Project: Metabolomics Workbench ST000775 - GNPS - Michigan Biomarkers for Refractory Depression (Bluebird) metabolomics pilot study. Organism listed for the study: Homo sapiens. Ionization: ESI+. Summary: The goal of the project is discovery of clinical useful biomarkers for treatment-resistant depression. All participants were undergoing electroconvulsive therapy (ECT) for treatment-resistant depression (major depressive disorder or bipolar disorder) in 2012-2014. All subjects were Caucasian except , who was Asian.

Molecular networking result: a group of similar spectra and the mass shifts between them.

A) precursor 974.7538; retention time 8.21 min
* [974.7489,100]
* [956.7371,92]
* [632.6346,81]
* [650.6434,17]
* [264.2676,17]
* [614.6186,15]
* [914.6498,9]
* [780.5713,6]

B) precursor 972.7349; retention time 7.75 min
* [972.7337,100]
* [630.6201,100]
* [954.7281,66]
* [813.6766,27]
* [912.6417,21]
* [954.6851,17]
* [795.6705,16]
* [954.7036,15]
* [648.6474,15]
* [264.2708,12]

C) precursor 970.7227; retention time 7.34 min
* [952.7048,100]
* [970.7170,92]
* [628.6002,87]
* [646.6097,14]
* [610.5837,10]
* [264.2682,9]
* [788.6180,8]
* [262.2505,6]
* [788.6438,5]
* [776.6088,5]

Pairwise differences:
C to A: +4.0312, +H4
B to A: +2.0189, +H2

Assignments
A: Likely formula C54H103NO13 ([M+H]+, ion C54H104NO13+). Likely class: Sphingolipids.
C: Main product ions: 952.7048 C54H98NO12+, 264.2682 C18H34N+. Likely formula C54H99NO13 ([M+H]+, ion C54H100NO13+). Likely class: Sphingolipids.
B: Likely formula C54H101NO13 ([M+H]+, ion C54H102NO13+). Likely class: Sphingolipids.
